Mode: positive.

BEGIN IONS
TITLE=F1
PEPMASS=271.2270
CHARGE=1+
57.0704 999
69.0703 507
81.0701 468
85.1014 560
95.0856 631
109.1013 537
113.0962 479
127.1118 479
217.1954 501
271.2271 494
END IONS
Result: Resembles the [M+H-H2O]+ spectrum of 9,10-Dihydroxystearic acid (CCCCCCCCC(O)C(O)CCCCCCCC(=O)O, m/z 299.2581); the precursor differs by -C2H4. That gives C16H31O3+. Treat the relationship as a lead only. Elutes at 10.8 min.
Fragment ions: m/z 271.2271 C16H31O3+ (precursor) | m/z 217.1954 C16H25+ (loss of 3 H2O) | m/z 127.1118 C8H15O+ | m/z 113.0962 C7H13O+ | m/z 109.1013 C8H13+ | m/z 95.0856 C7H11+ | m/z 85.1014 C6H13+ | m/z 81.0701 C6H9+ | m/z 69.0703 C5H9+ | m/z 57.0704 C4H9+

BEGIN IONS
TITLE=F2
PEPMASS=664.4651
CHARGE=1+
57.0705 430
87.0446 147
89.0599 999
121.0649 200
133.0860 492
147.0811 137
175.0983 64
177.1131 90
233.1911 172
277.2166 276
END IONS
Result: Likely formula C34H62O11 ([M+NH4]+, ion C34H66NO11+). (p = 0.98). Elutes at 11.8 min.
Fragment ions: m/z 277.2166 C18H29O2+ | m/z 233.1911 C16H25O+ | m/z 177.1131 C8H17O4+ | m/z 147.0811 C10H11O+ | m/z 133.0860 C6H13O3+ | m/z 121.0649 C8H9O+ | m/z 89.0599 C4H9O2+ | m/z 87.0446 C4H7O2+ | m/z 57.0705 C4H9+
Candidates for C34H62O11 [M+NH4]+, with the chance of each: Oxtoxynol-10, CC(C)(C)CC(C)(C)c1ccc(OCCOCCOCCOCCOCCOCCOCCOCCOCCOCCO)cc1, p=48% | CCCCCCCCc1ccc(OCCOCCOCCOCCOCCOCCOCCOCCOCCOCCO)cc1, p=10% | other, p=42%

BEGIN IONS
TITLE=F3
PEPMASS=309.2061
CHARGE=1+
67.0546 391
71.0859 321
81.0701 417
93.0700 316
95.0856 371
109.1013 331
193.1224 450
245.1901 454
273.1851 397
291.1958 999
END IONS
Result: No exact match. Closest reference: FA 18:3;O ([M+H]+ 295.2268), shifted by +13.9793 (+O -H2). That gives C18H28O4 ([M+H]+). The scaffold is a hypothesis. Elutes at 11.5 min.
Fragment ions: m/z 291.1958 C18H27O3+ (loss of H2O) | m/z 193.1224 C12H17O2+ | m/z 109.1013 C8H13+ | m/z 95.0856 C7H11+ | m/z 93.0700 C7H9+ | m/z 81.0701 C6H9+ | m/z 71.0859 C5H11+ | m/z 67.0546 C5H7+

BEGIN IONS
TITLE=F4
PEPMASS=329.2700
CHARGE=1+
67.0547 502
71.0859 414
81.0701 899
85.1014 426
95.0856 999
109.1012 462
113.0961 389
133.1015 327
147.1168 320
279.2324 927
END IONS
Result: Level 3: related to FA 18:1;O2, with +CH2 (+14.0157 Da). So [M+H]+ of C19H36O4. Likely change: one more CH2 (methylated form or homolog). Treat the relationship as a lead only. Elutes at 11.9 min.
Fragment ions: m/z 279.2324 C18H31O2+ (loss of CH6O2) | m/z 147.1168 C11H15+ | m/z 133.1015 C10H13+ | m/z 113.0961 C7H13O+ | m/z 109.1012 C8H13+ | m/z 95.0856 C7H11+ | m/z 85.1014 C6H13+ | m/z 81.0701 C6H9+ | m/z 71.0859 C5H11+ | m/z 67.0547 C5H7+

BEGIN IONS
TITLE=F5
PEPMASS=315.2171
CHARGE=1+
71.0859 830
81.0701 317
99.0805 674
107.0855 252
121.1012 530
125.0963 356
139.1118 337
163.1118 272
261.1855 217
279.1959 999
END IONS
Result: Likely formula C17H30O5 ([M+H]+, ion C17H31O5+). (p = 0.82). Elutes at 10.5 min.
Fragment ions: m/z 279.1959 C17H27O3+ (loss of 2 H2O) | m/z 261.1855 C17H25O2+ (loss of 3 H2O) | m/z 163.1118 C11H15O+ | m/z 139.1118 C9H15O+ | m/z 125.0963 C8H13O+ | m/z 121.1012 C9H13+ | m/z 107.0855 C8H11+ | m/z 99.0805 C6H11O+ | m/z 81.0701 C6H9+ | m/z 71.0859 C5H11+

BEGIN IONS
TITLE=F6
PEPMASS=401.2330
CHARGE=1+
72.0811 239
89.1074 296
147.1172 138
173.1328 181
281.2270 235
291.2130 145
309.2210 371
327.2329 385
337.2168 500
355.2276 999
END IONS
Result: Formula only (level 4): ion C24H33O5+; adduct uncertain. Elutes at 11.1 min.
Fragment ions: m/z 355.2276 C23H31O3+ (loss of CH2O2) | m/z 337.2168 C23H29O2+ (loss of CH2O2 + H2O) | m/z 327.2329 C22H31O2+ (loss of C2H2O3) | m/z 309.2210 C22H29O+ (loss of C2H4O4) | m/z 281.2270 C21H29+ | m/z 173.1328 C13H17+ | m/z 147.1172 C11H15+

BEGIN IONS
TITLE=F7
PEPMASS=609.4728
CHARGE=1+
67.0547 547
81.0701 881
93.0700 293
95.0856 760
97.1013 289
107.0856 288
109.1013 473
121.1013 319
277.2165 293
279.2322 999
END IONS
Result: The ion is C36H65O7+. This ion alone may not settle the call. (p = 0.92). Elutes at 11.3 min.
Fragment ions: m/z 279.2322 C18H31O2+ | m/z 277.2165 C18H29O2+ | m/z 121.1013 C9H13+ | m/z 109.1013 C8H13+ | m/z 107.0856 C8H11+ | m/z 97.1013 C7H13+ | m/z 95.0856 C7H11+ | m/z 93.0700 C7H9+ | m/z 81.0701 C6H9+ | m/z 67.0547 C5H7+

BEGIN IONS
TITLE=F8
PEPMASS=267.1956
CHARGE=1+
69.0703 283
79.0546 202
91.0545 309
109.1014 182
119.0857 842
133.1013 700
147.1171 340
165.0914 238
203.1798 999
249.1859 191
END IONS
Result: The ion is C16H27O3+. (p = 0.99). Elutes at 11.6 min.
Fragment ions: m/z 249.1859 C16H25O2+ (loss of H2O) | m/z 203.1798 C15H23+ (loss of CH2O2 + H2O) | m/z 165.0914 C10H13O2+ | m/z 147.1171 C11H15+ | m/z 133.1013 C10H13+ | m/z 119.0857 C9H11+ | m/z 109.1014 C8H13+ | m/z 91.0545 C7H7+ | m/z 79.0546 C6H7+ | m/z 69.0703 C5H9+

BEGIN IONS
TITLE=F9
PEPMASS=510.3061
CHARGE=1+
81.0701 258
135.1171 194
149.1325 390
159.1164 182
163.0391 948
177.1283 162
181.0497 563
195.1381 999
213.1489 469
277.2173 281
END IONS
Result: Likely formula C27H40O8 ([M+NH4]+, ion C27H44NO8+). (p = 0.96). Elutes at 10.7 min.
Fragment ions: m/z 277.2173 C18H29O2+ | m/z 213.1489 C12H21O3+ | m/z 195.1381 C12H19O2+ | m/z 181.0497 C9H9O4+ | m/z 177.1283 C12H17O+ | m/z 163.0391 C9H7O3+ | m/z 159.1164 C12H15+ | m/z 149.1325 C11H17+ | m/z 135.1171 C10H15+ | m/z 81.0701 C6H9+

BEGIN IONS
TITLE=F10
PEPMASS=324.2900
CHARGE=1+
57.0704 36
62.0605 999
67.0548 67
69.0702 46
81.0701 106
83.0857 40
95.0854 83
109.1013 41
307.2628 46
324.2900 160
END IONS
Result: Lipid NAE 18:2 (C20H37NO2, [M+H]+); chains and positions are not fixed. (p = 0.98). Elutes at 12.2 min.
Fragment ions: m/z 324.2900 C20H38NO2+ (precursor) | m/z 307.2628 C20H35O2+ (loss of NH3) | m/z 109.1013 C8H13+ | m/z 95.0854 C7H11+ | m/z 81.0701 C6H9+ | m/z 69.0702 C5H9+ | m/z 67.0548 C5H7+ | m/z 62.0605 C2H8NO+

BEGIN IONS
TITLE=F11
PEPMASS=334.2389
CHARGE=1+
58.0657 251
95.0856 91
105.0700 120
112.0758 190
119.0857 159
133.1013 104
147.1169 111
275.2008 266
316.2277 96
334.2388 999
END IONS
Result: Ion formula probably C20H32NO3+. (p = 0.80). Elutes at 10.6 min.
Fragment ions: m/z 334.2388 C20H32NO3+ (precursor) | m/z 316.2277 C20H30NO2+ (loss of H2O) | m/z 275.2008 C18H27O2+ (loss of C2H5NO) | m/z 147.1169 C11H15+ | m/z 133.1013 C10H13+ | m/z 119.0857 C9H11+ | m/z 112.0758 C6H10NO+ | m/z 105.0700 C8H9+ | m/z 95.0856 C7H11+ | m/z 58.0657 C3H8N+

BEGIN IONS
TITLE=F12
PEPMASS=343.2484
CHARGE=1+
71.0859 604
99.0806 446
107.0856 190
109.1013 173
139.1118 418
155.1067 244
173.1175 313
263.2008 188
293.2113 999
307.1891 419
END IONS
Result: Likely formula C19H34O5 ([M+H]+, ion C19H35O5+). Class: Fatty Acyls. (p = 0.94). Elutes at 10.4 min.
Fragment ions: m/z 293.2113 C18H29O3+ (loss of CH6O2) | m/z 263.2008 C17H27O2+ (loss of C2H8O3) | m/z 173.1175 C9H17O3+ | m/z 155.1067 C9H15O2+ | m/z 139.1118 C9H15O+ | m/z 109.1013 C8H13+ | m/z 107.0856 C8H11+ | m/z 99.0806 C6H11O+ | m/z 71.0859 C5H11+

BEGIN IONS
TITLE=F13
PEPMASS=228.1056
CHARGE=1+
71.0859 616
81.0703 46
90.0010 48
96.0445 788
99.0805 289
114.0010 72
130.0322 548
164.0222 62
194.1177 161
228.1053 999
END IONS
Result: The ion is C11H18NO2S+. (p = 0.97). Elutes at 9.5 min.
Fragment ions: m/z 228.1053 C11H18NO2S+ (precursor) | m/z 194.1177 C11H16NO2+ (loss of H2S) | m/z 130.0322 C5H8NOS+ (loss of C6H10O) | m/z 114.0010 C4H4NOS+ | m/z 99.0805 C6H11O+ | m/z 96.0445 C5H6NO+ | m/z 90.0010 C2H4NOS+ | m/z 81.0703 C6H9+ | m/z 71.0859 C5H11+

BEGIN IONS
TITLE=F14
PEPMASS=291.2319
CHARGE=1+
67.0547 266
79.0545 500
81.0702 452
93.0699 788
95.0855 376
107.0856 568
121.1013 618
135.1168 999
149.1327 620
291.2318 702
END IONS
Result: The ion is C19H31O2+. (p = 1.00). Elutes at 12.1 min.
Fragment ions: m/z 291.2318 C19H31O2+ (precursor) | m/z 149.1327 C11H17+ | m/z 135.1168 C10H15+ | m/z 121.1013 C9H13+ | m/z 107.0856 C8H11+ | m/z 95.0855 C7H11+ | m/z 93.0699 C7H9+ | m/z 81.0702 C6H9+ | m/z 79.0545 C6H7+ | m/z 67.0547 C5H7+

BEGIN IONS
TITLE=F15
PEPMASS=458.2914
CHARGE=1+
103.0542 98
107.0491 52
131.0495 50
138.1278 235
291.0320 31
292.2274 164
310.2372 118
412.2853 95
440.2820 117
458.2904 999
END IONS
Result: The ion is C27H40NO5+. (p = 0.99). Elutes at 10.8 min.
Fragment ions: m/z 458.2904 C27H40NO5+ (precursor) | m/z 412.2853 C26H38NO3+ (loss of CH2O2) | m/z 310.2372 C18H32NO3+ | m/z 292.2274 C18H30NO2+ | m/z 138.1278 C9H16N+ | m/z 131.0495 C9H7O+ | m/z 107.0491 C7H7O+ | m/z 103.0542 C8H7+

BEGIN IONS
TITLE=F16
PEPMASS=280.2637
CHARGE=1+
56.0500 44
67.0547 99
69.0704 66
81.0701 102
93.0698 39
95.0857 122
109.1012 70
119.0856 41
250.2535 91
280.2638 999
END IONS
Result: The ion is C18H34NO+. (p = 0.99). Elutes at 9.7 min.
Fragment ions: m/z 280.2638 C18H34NO+ (precursor) | m/z 250.2535 C17H32N+ (loss of CH2O) | m/z 119.0856 C9H11+ | m/z 109.1012 C8H13+ | m/z 95.0857 C7H11+ | m/z 93.0698 C7H9+ | m/z 81.0701 C6H9+ | m/z 69.0704 C5H9+ | m/z 67.0547 C5H7+ | m/z 56.0500 C3H6N+

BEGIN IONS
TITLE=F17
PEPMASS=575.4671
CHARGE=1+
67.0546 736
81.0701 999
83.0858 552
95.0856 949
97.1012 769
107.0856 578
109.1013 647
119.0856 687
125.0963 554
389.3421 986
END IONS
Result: Ion formula probably C36H63O5+. This ion alone may not settle the call. (p = 0.86). Elutes at 11.8 min.
Fragment ions: m/z 389.3421 C26H45O2+ | m/z 125.0963 C8H13O+ | m/z 119.0856 C9H11+ | m/z 109.1013 C8H13+ | m/z 107.0856 C8H11+ | m/z 97.1012 C7H13+ | m/z 95.0856 C7H11+ | m/z 83.0858 C6H11+ | m/z 81.0701 C6H9+ | m/z 67.0546 C5H7+

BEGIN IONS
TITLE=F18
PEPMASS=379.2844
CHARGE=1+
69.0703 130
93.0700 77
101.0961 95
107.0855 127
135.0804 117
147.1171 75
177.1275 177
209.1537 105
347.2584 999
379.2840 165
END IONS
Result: The ion is C23H39O4+. (p = 0.99). Elutes at 12.4 min.
Fragment ions: m/z 379.2840 C23H39O4+ (precursor) | m/z 347.2584 C22H35O3+ (loss of CH4O) | m/z 209.1537 C13H21O2+ | m/z 177.1275 C12H17O+ | m/z 147.1171 C11H15+ | m/z 135.0804 C9H11O+ | m/z 107.0855 C8H11+ | m/z 101.0961 C6H13O+ | m/z 93.0700 C7H9+ | m/z 69.0703 C5H9+

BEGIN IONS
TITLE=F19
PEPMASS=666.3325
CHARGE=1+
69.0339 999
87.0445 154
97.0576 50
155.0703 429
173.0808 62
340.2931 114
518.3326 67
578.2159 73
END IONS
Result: Likely formula C30H48O15 ([M+NH4]+, ion C30H52NO15+). (p = 0.93). Elutes at 10.5 min.
Fragment ions: m/z 518.3326 C26H48NO9+ | m/z 173.0808 C8H13O4+ | m/z 155.0703 C8H11O3+ | m/z 87.0445 C4H7O2+ | m/z 69.0339 C4H5O+
Candidates for C30H48O15 [M+NH4]+, with the chance of each: CCOC(=O)CC(C)OC(=O)CC(C)OC(=O)CC(C)OC(=O)CC(C)OC(=O)CC(C)OC(=O)CC(C)OC(=O)CC(C)O (in silico), p=17% | other, p=83%

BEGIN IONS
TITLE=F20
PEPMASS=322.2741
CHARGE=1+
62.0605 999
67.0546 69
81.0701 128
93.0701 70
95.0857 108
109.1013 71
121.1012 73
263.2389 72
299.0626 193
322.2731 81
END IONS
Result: Level 3: NAE 18:3 | C20H35NO2 | [M+H]+. Elutes at 12.0 min.
Fragment ions: m/z 322.2731 C20H36NO2+ (precursor) | m/z 121.1012 C9H13+ | m/z 109.1013 C8H13+ | m/z 95.0857 C7H11+ | m/z 93.0701 C7H9+ | m/z 81.0701 C6H9+ | m/z 67.0546 C5H7+ | m/z 62.0605 C2H8NO+

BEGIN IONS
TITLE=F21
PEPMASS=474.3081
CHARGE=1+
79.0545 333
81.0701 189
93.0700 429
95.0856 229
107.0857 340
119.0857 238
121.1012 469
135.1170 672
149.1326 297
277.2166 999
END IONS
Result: Likely formula C24H40O8 ([M+NH4]+, ion C24H44NO8+). (p = 0.95). Elutes at 10.1 min.
Fragment ions: m/z 277.2166 C18H29O2+ | m/z 149.1326 C11H17+ | m/z 135.1170 C10H15+ | m/z 121.1012 C9H13+ | m/z 119.0857 C9H11+ | m/z 107.0857 C8H11+ | m/z 95.0856 C7H11+ | m/z 93.0700 C7H9+ | m/z 81.0701 C6H9+ | m/z 79.0545 C6H7+

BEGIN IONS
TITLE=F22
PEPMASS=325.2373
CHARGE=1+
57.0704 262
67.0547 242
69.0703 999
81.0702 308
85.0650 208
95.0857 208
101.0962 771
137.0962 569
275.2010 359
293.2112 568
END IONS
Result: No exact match. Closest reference: FA 18:3;O ([M+H]+ 295.2268), shifted by +30.0106 (+CH2O). Likely C19H32O4, observed as [M+H]+. The formula is firmer than the structure. Elutes at 11.8 min.
Fragment ions: m/z 137.0962 C9H13O+ | m/z 101.0962 C6H13O+ | m/z 95.0857 C7H11+ | m/z 85.0650 C5H9O+ | m/z 81.0702 C6H9+ | m/z 69.0703 C5H9+ | m/z 67.0547 C5H7+ | m/z 57.0704 C4H9+

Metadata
Species: Bacteroides thetaiotaomicron
Instrument: Q Exactive
This injection: strain: VPI-5482; medium: PSB; treatment: Tomato extract; time: 0 h; method: C18 reverse phase, positive mode, Q Exactive; extract: C18 SPE, methanol-water (1:1)
Title: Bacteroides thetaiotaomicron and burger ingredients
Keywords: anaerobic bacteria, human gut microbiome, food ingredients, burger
